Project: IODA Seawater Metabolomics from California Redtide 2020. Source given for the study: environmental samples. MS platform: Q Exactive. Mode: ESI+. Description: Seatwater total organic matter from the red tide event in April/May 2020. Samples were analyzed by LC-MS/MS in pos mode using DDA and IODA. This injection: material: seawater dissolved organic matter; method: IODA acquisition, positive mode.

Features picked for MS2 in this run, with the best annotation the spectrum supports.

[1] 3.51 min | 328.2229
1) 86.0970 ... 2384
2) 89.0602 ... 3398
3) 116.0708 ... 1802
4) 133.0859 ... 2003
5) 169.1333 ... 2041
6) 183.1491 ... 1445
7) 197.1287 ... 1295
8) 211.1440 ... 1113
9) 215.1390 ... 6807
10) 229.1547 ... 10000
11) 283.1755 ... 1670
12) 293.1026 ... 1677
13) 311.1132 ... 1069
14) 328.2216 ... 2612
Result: Ion C16H30N3O4+, likely [M+H]+ of C16H29N3O4; structure open.
Ranked candidates for C16H29N3O4 [M+H]+: Diprotin B, CC(C)CC(NC(=O)C1CCCN1C(=O)C(N)C(C)C)C(=O)O 0.15 | Ile-Pro-Val, CCC(C)C(N)C(=O)N1CCCC1C(=O)NC(C(=O)O)C(C)C 0.03 | CCC(C)C(NC(=O)C1CCCN1C(=O)C(N)C(C)C)C(=O)O 0.03 | other 0.79
Annotated peaks: m/z 86.0970 C5H12N+ | m/z 116.0708 C5H10NO2+ | m/z 169.1333 C9H17N2O+ | m/z 183.1491 C10H19N2O+ | m/z 197.1287 C10H17N2O2+ | m/z 211.1440 C11H19N2O2+ | m/z 215.1390 C10H19N2O3+ | m/z 229.1547 C11H21N2O3+ | m/z 328.2216 C16H30N3O4+ (precursor)

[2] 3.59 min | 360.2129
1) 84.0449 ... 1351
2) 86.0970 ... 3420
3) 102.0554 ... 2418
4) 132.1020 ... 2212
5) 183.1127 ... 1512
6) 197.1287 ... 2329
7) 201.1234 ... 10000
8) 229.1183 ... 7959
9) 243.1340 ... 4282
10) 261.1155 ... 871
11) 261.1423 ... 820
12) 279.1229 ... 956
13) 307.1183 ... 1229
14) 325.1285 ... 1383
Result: Ion C16H30N3O6+, likely [M+H]+ of C16H29N3O6; structure open.
Annotated peaks: m/z 84.0449 C4H6NO+ | m/z 86.0970 C5H12N+ | m/z 102.0554 C4H8NO2+ | m/z 132.1020 C6H14NO2+ | m/z 183.1127 C9H15N2O2+ | m/z 197.1287 C10H17N2O2+ | m/z 201.1234 C9H17N2O3+ | m/z 229.1183 C10H17N2O4+ | m/z 243.1340 C11H19N2O4+

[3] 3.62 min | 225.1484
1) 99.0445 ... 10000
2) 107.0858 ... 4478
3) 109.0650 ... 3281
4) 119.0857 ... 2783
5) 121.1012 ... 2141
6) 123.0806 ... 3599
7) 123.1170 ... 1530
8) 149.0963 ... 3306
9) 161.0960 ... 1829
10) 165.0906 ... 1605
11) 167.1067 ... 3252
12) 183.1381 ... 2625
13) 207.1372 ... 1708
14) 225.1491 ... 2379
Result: The ion is C13H21O3+.
Annotated peaks: m/z 99.0445 C5H7O2+ | m/z 107.0858 C8H11+ | m/z 109.0650 C7H9O+ | m/z 119.0857 C9H11+ | m/z 123.0806 C8H11O+ | m/z 123.1170 C9H15+ | m/z 149.0963 C10H13O+ | m/z 161.0960 C11H13O+ | m/z 165.0906 C10H13O2+ | m/z 167.1067 C10H15O2+ | m/z 183.1381 C11H19O2+ | m/z 225.1491 C13H21O3+ (precursor)

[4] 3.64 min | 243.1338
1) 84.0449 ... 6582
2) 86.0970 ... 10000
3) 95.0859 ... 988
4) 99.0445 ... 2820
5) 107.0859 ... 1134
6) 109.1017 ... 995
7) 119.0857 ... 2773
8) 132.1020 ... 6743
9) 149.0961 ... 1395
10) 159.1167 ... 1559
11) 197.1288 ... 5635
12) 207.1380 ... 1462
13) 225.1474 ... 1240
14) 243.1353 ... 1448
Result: The ion is C11H19N2O4+.
Annotated peaks: m/z 84.0449 C4H6NO+ | m/z 86.0970 C5H12N+ | m/z 95.0859 C7H11+ | m/z 99.0445 C5H7O2+ | m/z 107.0859 C8H11+ | m/z 109.1017 C8H13+ | m/z 119.0857 C9H11+ | m/z 132.1020 C6H14NO2+ | m/z 149.0961 C10H13O+ | m/z 197.1288 C10H17N2O2+ | m/z 243.1353 C11H19N2O4+ (precursor)

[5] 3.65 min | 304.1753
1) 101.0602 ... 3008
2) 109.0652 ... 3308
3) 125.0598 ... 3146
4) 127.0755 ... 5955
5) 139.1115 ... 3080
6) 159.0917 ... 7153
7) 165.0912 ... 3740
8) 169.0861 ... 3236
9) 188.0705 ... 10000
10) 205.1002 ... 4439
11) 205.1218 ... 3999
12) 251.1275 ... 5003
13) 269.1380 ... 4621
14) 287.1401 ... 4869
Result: The ion is C14H26NO6+.
Annotated peaks: m/z 101.0602 C5H9O2+ | m/z 109.0652 C7H9O+ | m/z 125.0598 C7H9O2+ | m/z 127.0755 C7H11O2+ | m/z 139.1115 C9H15O+ | m/z 165.0912 C10H13O2+ | m/z 169.0861 C9H13O3+ | m/z 188.0705 C11H10NO2+ | m/z 205.1218 C13H17O2+ | m/z 251.1275 C14H19O4+ | m/z 269.1380 C14H21O5+

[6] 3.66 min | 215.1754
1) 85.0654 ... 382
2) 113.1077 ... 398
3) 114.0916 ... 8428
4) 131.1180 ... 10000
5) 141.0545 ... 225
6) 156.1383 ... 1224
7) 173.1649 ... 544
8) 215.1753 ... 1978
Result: Ion C11H23N2O2+, likely [M+H]+ of C11H22N2O2; structure open.
Annotated peaks: m/z 114.0916 C6H12NO+ | m/z 131.1180 C6H15N2O+ | m/z 156.1383 C9H18NO+ | m/z 173.1649 C9H21N2O+ | m/z 215.1753 C11H23N2O2+ (precursor)

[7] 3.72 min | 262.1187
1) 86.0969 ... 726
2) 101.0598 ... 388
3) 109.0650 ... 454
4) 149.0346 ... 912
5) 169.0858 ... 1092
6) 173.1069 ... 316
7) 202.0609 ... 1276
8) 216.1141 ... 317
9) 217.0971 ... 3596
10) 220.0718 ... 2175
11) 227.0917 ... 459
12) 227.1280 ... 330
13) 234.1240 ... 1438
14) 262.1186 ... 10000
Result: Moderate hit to Imazapyr, CC(C)C1(C)N=C(c2ncccc2C(=O)O)NC1=O; C13H15N3O3 as [M+H]+. The formula is firmer than the structure.
Annotated peaks: m/z 86.0969 C5H12N+ | m/z 149.0346 C7H5N2O2+ | m/z 173.1069 C11H13N2+ | m/z 202.0609 C10H8N3O2+ | m/z 216.1141 C12H14N3O+ | m/z 217.0971 C12H13N2O2+ | m/z 220.0718 C10H10N3O3+ | m/z 234.1240 C12H16N3O2+ | m/z 262.1186 C13H16N3O3+ (precursor)

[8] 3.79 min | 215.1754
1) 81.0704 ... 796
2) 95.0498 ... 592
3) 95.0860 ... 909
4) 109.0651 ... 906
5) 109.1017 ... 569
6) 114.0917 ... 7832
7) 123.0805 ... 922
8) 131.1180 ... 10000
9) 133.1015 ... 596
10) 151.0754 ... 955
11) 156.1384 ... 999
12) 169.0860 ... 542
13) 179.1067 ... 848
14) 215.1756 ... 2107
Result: Ion C11H23N2O2+, likely [M+H]+ of C11H22N2O2; structure open.
Annotated peaks: m/z 81.0704 C6H9+ | m/z 95.0498 C6H7O+ | m/z 95.0860 C7H11+ | m/z 109.0651 C7H9O+ | m/z 109.1017 C8H13+ | m/z 114.0917 C6H12NO+ | m/z 123.0805 C8H11O+ | m/z 131.1180 C6H15N2O+ | m/z 156.1384 C9H18NO+ | m/z 215.1756 C11H23N2O2+ (precursor)

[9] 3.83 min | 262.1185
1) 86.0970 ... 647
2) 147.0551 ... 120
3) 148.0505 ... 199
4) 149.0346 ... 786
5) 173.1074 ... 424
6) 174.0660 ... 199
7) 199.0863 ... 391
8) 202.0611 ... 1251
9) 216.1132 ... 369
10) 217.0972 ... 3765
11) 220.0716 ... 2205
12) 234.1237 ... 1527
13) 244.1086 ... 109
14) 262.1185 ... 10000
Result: C13H15N3O3, seen as [M+H]+. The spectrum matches Imazapyr, CC(C)C1(C)N=C(c2ncccc2C(=O)O)NC1=O (MSI level 2).
Annotated peaks: m/z 86.0970 C5H12N+ | m/z 147.0551 C8H7N2O+ | m/z 148.0505 C7H6N3O+ | m/z 149.0346 C7H5N2O2+ | m/z 173.1074 C11H13N2+ | m/z 174.0660 C9H8N3O+ | m/z 199.0863 C12H11N2O+ | m/z 202.0611 C10H8N3O2+ | m/z 216.1132 C12H14N3O+ | m/z 217.0972 C12H13N2O2+ | m/z 220.0716 C10H10N3O3+ | m/z 234.1237 C12H16N3O2+ | m/z 244.1086 C13H14N3O2+ | m/z 262.1185 C13H16N3O3+ (precursor)

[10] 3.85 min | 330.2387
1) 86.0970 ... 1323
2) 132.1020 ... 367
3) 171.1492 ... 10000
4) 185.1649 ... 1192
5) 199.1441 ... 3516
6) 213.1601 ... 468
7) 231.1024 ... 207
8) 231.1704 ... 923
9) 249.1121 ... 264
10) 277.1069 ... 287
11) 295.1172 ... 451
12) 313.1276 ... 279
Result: Ion C16H32N3O4+, likely [M+H]+ of C16H31N3O4; structure open.
Ranked candidates for C16H31N3O4 [M+H]+: Val-Val-Ile, CCC(C)C(NC(=O)C(NC(=O)C(N)C(C)C)C(C)C)C(=O)O 0.25 | Val-Val-Leu, CC(C)CC(NC(=O)C(NC(=O)C(N)C(C)C)C(C)C)C(=O)O 0.16 | other 0.59
Annotated peaks: m/z 86.0970 C5H12N+ | m/z 171.1492 C9H19N2O+ | m/z 185.1649 C10H21N2O+ | m/z 199.1441 C10H19N2O2+ | m/z 213.1601 C11H21N2O2+ | m/z 231.1704 C11H23N2O3+

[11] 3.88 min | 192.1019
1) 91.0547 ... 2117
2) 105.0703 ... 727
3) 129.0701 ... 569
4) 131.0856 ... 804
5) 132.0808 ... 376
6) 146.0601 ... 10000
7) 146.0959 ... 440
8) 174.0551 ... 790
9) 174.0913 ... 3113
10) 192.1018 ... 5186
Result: The ion is C11H14NO2+.
Annotated peaks: m/z 91.0547 C7H7+ | m/z 105.0703 C8H9+ | m/z 129.0701 C10H9+ | m/z 146.0601 C9H8NO+ | m/z 146.0959 C10H12N+ | m/z 174.0913 C11H12NO+ | m/z 192.1018 C11H14NO2+ (precursor)

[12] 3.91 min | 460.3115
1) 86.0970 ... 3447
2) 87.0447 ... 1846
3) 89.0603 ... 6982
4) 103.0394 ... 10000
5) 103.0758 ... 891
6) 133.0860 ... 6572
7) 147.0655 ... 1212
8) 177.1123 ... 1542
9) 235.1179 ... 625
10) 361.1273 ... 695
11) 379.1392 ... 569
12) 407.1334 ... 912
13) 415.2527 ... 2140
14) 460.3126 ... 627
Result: The ion is C20H46NO10+.
Annotated peaks: m/z 87.0447 C4H7O2+ | m/z 89.0603 C4H9O2+ | m/z 103.0394 C4H7O3+ | m/z 103.0758 C5H11O2+ | m/z 147.0655 C6H11O4+ | m/z 177.1123 C8H17O4+ | m/z 235.1179 C10H19O6+ | m/z 460.3126 C20H46NO10+ (precursor)

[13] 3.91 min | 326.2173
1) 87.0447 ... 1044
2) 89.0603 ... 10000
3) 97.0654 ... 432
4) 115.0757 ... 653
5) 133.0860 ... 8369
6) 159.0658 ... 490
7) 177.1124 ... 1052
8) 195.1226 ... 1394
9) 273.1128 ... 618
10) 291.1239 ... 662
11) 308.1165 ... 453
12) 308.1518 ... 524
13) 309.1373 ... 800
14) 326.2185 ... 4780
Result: Ion C14H32NO7+, likely [M+NH4]+ of C14H28O7; structure open.
Ranked candidates for C14H28O7 [M+NH4]+: C=COCCOCCOCCOCCOCCOCCO 0.13 | 21-Crown-7, C1COCCOCCOCCOCCOCCOCCO1 0.03 | other 0.84
Annotated peaks: m/z 87.0447 C4H7O2+ | m/z 89.0603 C4H9O2+ | m/z 97.0654 C6H9O+ | m/z 115.0757 C6H11O2+ | m/z 159.0658 C7H11O4+ | m/z 177.1124 C8H17O4+ | m/z 195.1226 C8H19O5+ | m/z 326.2185 C14H32NO7+ (precursor)

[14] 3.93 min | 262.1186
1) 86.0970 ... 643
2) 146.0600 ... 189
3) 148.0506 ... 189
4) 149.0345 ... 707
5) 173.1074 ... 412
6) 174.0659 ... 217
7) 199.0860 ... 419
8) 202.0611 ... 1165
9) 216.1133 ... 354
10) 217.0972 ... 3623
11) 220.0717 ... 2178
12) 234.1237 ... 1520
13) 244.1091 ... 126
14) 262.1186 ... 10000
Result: C13H15N3O3, seen as [M+H]+. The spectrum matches Imazapyr, CC(C)C1(C)N=C(c2ncccc2C(=O)O)NC1=O (MSI level 2).
Annotated peaks: m/z 86.0970 C5H12N+ | m/z 148.0506 C7H6N3O+ | m/z 149.0345 C7H5N2O2+ | m/z 173.1074 C11H13N2+ | m/z 174.0659 C9H8N3O+ | m/z 199.0860 C12H11N2O+ | m/z 202.0611 C10H8N3O2+ | m/z 216.1133 C12H14N3O+ | m/z 217.0972 C12H13N2O2+ | m/z 220.0717 C10H10N3O3+ | m/z 234.1237 C12H16N3O2+ | m/z 244.1091 C13H14N3O2+ | m/z 262.1186 C13H16N3O3+ (precursor)

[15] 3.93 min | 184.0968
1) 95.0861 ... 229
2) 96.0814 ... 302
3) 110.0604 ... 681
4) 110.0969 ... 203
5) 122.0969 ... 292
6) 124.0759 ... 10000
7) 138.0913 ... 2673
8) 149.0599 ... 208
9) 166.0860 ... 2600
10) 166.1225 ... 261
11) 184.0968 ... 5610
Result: The ion is C9H14NO3+.
Annotated peaks: m/z 110.0604 C6H8NO+ | m/z 124.0759 C7H10NO+ | m/z 138.0913 C8H12NO+ | m/z 166.0860 C9H12NO2+ | m/z 184.0968 C9H14NO3+ (precursor)

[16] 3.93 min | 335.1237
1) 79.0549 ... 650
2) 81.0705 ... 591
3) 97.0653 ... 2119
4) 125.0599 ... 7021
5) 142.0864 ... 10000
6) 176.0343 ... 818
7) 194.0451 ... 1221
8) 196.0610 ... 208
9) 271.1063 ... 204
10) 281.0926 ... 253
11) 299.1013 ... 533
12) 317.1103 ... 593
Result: Ion formula probably C16H19N2O6+.
Annotated peaks: m/z 79.0549 C6H7+ | m/z 81.0705 C6H9+ | m/z 97.0653 C6H9O+ | m/z 125.0599 C7H9O2+ | m/z 142.0864 C7H12NO2+ | m/z 176.0343 C9H6NO3+ | m/z 194.0451 C9H8NO4+

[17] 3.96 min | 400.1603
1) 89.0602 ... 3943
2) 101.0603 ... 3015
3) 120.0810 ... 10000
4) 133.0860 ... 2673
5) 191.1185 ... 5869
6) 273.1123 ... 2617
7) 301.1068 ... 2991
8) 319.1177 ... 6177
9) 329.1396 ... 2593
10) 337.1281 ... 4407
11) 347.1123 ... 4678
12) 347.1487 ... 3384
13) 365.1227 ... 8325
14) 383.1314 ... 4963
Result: The ion is C18H26NO9+.
Annotated peaks: m/z 89.0602 C4H9O2+ | m/z 101.0603 C5H9O2+ | m/z 273.1123 C16H17O4+ | m/z 301.1068 C17H17O5+ | m/z 319.1177 C17H19O6+ | m/z 337.1281 C17H21O7+ | m/z 347.1123 C18H19O7+ | m/z 365.1227 C18H21O8+

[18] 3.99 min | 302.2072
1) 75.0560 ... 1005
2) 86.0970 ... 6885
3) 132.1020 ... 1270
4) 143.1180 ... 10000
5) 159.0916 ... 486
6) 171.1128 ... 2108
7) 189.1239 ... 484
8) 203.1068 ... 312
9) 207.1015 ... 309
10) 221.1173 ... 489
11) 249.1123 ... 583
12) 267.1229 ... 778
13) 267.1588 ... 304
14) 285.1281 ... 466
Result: Ion C14H28N3O4+, likely [M+H]+ of C14H27N3O4; structure open.
Ranked candidates for C14H27N3O4 [M+H]+: Gly-Ile-Ile, CCC(C)C(NC(=O)C(NC(=O)CN)C(C)CC)C(=O)O 0.17 | Gly-Leu-Ile, CCC(C)C(NC(=O)C(CC(C)C)NC(=O)CN)C(=O)O 0.05 | Gly-Ile-Leu, CCC(C)C(NC(=O)CN)C(=O)NC(CC(C)C)C(=O)O 0.04 | other 0.74
Annotated peaks: m/z 75.0560 C2H7N2O+ | m/z 86.0970 C5H12N+ | m/z 132.1020 C6H14NO2+ | m/z 143.1180 C7H15N2O+ | m/z 159.0916 C10H11N2+ | m/z 171.1128 C8H15N2O2+ | m/z 189.1239 C8H17N2O3+

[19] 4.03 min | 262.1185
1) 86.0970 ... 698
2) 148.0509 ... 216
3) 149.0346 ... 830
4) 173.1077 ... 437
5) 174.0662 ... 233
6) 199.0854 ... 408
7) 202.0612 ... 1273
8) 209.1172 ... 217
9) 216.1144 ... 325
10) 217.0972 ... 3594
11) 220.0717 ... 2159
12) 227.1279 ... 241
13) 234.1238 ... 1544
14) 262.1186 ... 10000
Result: [M+H]+ of Imazapyr (C13H15N3O3); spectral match. CC(C)C1(C)N=C(c2ncccc2C(=O)O)NC1=O.
Annotated peaks: m/z 86.0970 C5H12N+ | m/z 148.0509 C7H6N3O+ | m/z 149.0346 C7H5N2O2+ | m/z 173.1077 C11H13N2+ | m/z 174.0662 C9H8N3O+ | m/z 202.0612 C10H8N3O2+ | m/z 216.1144 C12H14N3O+ | m/z 217.0972 C12H13N2O2+ | m/z 220.0717 C10H10N3O3+ | m/z 234.1238 C12H16N3O2+ | m/z 262.1186 C13H16N3O3+ (precursor)

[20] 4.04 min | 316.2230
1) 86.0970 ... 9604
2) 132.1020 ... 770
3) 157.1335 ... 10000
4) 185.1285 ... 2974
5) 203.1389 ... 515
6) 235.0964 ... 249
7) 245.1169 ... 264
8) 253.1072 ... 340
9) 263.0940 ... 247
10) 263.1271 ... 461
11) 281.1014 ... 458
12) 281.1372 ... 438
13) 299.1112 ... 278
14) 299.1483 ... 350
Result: Ion C15H30N3O4+, likely [M+H]+ of C15H29N3O4; structure open.
Ranked candidates for C15H29N3O4 [M+H]+: Leu-Ala-Leu, CC(C)CC(N)C(=O)NC(C)C(=O)NC(CC(C)C)C(=O)O 0.13 | other 0.87
Annotated peaks: m/z 86.0970 C5H12N+ | m/z 132.1020 C6H14NO2+ | m/z 157.1335 C8H17N2O+ | m/z 185.1285 C9H17N2O2+ | m/z 203.1389 C9H19N2O3+

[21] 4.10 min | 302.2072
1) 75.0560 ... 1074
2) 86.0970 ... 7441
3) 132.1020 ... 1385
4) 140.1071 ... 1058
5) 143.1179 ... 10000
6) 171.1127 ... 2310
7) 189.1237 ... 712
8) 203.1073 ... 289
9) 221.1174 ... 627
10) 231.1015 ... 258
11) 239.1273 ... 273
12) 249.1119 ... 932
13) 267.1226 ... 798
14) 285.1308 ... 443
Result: Ion C14H28N3O4+, likely [M+H]+ of C14H27N3O4; structure open.
Ranked candidates for C14H27N3O4 [M+H]+: Gly-Ile-Ile, CCC(C)C(NC(=O)C(NC(=O)CN)C(C)CC)C(=O)O 0.17 | Gly-Leu-Ile, CCC(C)C(NC(=O)C(CC(C)C)NC(=O)CN)C(=O)O 0.05 | Gly-Ile-Leu, CCC(C)C(NC(=O)CN)C(=O)NC(CC(C)C)C(=O)O 0.04 | other 0.74
Annotated peaks: m/z 75.0560 C2H7N2O+ | m/z 86.0970 C5H12N+ | m/z 132.1020 C6H14NO2+ | m/z 140.1071 C8H14NO+ | m/z 143.1179 C7H15N2O+ | m/z 171.1127 C8H15N2O2+ | m/z 189.1237 C8H17N2O3+

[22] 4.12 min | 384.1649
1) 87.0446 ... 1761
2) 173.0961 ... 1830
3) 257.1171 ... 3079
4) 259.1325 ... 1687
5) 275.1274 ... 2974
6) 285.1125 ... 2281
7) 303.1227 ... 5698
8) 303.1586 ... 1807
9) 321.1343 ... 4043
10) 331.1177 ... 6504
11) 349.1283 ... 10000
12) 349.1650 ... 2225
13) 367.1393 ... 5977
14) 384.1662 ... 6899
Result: Ion C18H26NO8+, likely [M+NH4]+ of C18H22O8; structure open.
Annotated peaks: m/z 87.0446 C4H7O2+ | m/z 173.0961 C12H13O+ | m/z 257.1171 C16H17O3+ | m/z 259.1325 C16H19O3+ | m/z 275.1274 C16H19O4+ | m/z 285.1125 C17H17O4+ | m/z 303.1227 C17H19O5+ | m/z 321.1343 C17H21O6+ | m/z 331.1177 C18H19O6+ | m/z 349.1283 C18H21O7+ | m/z 367.1393 C18H23O8+ | m/z 384.1662 C18H26NO8+ (precursor)

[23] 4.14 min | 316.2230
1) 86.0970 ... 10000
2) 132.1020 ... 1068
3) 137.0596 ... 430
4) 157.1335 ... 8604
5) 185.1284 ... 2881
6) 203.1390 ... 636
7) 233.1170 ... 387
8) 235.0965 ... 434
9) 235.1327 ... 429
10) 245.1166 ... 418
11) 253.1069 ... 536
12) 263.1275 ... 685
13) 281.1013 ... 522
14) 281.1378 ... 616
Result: Ion C15H30N3O4+, likely [M+H]+ of C15H29N3O4; structure open.
Ranked candidates for C15H29N3O4 [M+H]+: Leu-Ala-Leu, CC(C)CC(N)C(=O)NC(C)C(=O)NC(CC(C)C)C(=O)O 0.13 | other 0.87
Annotated peaks: m/z 86.0970 C5H12N+ | m/z 132.1020 C6H14NO2+ | m/z 137.0596 C8H9O2+ | m/z 157.1335 C8H17N2O+ | m/z 185.1284 C9H17N2O2+ | m/z 203.1390 C9H19N2O3+

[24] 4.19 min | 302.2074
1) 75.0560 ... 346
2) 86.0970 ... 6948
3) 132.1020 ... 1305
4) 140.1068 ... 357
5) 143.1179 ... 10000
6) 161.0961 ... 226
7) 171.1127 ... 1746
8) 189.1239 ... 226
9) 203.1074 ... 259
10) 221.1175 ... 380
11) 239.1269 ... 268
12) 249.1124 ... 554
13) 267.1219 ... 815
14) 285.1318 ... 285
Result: Ion C14H28N3O4+, likely [M+H]+ of C14H27N3O4; structure open.
Ranked candidates for C14H27N3O4 [M+H]+: Gly-Ile-Ile, CCC(C)C(NC(=O)C(NC(=O)CN)C(C)CC)C(=O)O 0.17 | Gly-Leu-Ile, CCC(C)C(NC(=O)C(CC(C)C)NC(=O)CN)C(=O)O 0.05 | Gly-Ile-Leu, CCC(C)C(NC(=O)CN)C(=O)NC(CC(C)C)C(=O)O 0.04 | other 0.74
Annotated peaks: m/z 86.0970 C5H12N+ | m/z 132.1020 C6H14NO2+ | m/z 143.1179 C7H15N2O+ | m/z 171.1127 C8H15N2O2+

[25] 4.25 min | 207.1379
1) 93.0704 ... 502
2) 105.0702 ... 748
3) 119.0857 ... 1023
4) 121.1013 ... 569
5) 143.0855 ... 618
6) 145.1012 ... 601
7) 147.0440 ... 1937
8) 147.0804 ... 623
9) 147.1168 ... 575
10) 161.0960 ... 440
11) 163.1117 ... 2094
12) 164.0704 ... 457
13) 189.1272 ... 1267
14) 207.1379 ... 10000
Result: The ion is C13H19O2+.
Annotated peaks: m/z 93.0704 C7H9+ | m/z 105.0702 C8H9+ | m/z 119.0857 C9H11+ | m/z 143.0855 C11H11+ | m/z 147.0804 C10H11O+ | m/z 147.1168 C11H15+ | m/z 161.0960 C11H13O+ | m/z 163.1117 C11H15O+ | m/z 189.1272 C13H17O+ | m/z 207.1379 C13H19O2+ (precursor)

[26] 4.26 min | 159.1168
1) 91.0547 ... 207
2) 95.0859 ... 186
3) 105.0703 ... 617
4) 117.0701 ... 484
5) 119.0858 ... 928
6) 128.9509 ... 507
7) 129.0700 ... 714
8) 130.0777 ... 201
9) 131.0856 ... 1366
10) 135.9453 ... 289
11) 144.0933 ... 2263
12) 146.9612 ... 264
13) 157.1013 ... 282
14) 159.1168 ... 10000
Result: The ion is C12H15+.
Annotated peaks: m/z 91.0547 C7H7+ | m/z 95.0859 C7H11+ | m/z 105.0703 C8H9+ | m/z 117.0701 C9H9+ | m/z 119.0858 C9H11+ | m/z 129.0700 C10H9+ | m/z 144.0933 C11H12+• | m/z 159.1168 C12H15+ (precursor)

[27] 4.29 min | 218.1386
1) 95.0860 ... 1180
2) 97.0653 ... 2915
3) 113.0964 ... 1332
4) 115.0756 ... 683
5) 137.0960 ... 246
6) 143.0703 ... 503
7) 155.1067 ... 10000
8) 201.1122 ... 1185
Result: The ion is C10H20NO4+.
Annotated peaks: m/z 95.0860 C7H11+ | m/z 97.0653 C6H9O+ | m/z 113.0964 C7H13O+ | m/z 115.0756 C6H11O2+ | m/z 143.0703 C7H11O3+ | m/z 155.1067 C9H15O2+ | m/z 201.1122 C10H17O4+

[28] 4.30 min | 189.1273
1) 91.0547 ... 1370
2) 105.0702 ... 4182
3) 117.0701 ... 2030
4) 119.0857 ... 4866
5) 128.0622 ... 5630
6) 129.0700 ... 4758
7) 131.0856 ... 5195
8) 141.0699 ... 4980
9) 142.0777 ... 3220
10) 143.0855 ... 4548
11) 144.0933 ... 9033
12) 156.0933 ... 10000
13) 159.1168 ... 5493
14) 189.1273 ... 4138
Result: The ion is C13H17O+.
Annotated peaks: m/z 91.0547 C7H7+ | m/z 105.0702 C8H9+ | m/z 117.0701 C9H9+ | m/z 119.0857 C9H11+ | m/z 128.0622 C10H8+• | m/z 129.0700 C10H9+ | m/z 141.0699 C11H9+ | m/z 142.0777 C11H10+• | m/z 143.0855 C11H11+ | m/z 144.0933 C11H12+• | m/z 156.0933 C12H12+• | m/z 159.1168 C12H15+ | m/z 189.1273 C13H17O+ (precursor)

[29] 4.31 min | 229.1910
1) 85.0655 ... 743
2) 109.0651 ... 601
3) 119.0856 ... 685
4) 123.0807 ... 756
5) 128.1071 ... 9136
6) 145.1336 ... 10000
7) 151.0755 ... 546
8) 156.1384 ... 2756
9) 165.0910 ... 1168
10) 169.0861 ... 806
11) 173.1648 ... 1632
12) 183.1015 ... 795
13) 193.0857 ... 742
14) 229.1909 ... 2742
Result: Ion C12H25N2O2+, likely [M+H]+ of C12H24N2O2; structure open.
Annotated peaks: m/z 85.0655 C5H9O+ | m/z 109.0651 C7H9O+ | m/z 119.0856 C9H11+ | m/z 123.0807 C8H11O+ | m/z 128.1071 C7H14NO+ | m/z 145.1336 C7H17N2O+ | m/z 156.1384 C9H18NO+ | m/z 173.1648 C9H21N2O+ | m/z 229.1909 C12H25N2O2+ (precursor)

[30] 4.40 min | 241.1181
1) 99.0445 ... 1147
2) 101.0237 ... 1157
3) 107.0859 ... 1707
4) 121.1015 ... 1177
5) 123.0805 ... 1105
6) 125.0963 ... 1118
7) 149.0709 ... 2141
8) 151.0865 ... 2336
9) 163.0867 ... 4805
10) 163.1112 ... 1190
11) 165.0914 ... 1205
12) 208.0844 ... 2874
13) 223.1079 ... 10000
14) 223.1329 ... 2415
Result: Ion C11H17N2O4+, likely [M+H]+ of C11H16N2O4; structure open.
Annotated peaks: m/z 99.0445 C5H7O2+ | m/z 101.0237 C4H5O3+ | m/z 107.0859 C8H11+ | m/z 123.0805 C8H11O+ | m/z 125.0963 C8H13O+ | m/z 149.0709 C8H9N2O+ | m/z 151.0865 C8H11N2O+ | m/z 163.0867 C9H11N2O+ | m/z 208.0844 C10H12N2O3+• | m/z 223.1079 C11H15N2O3+
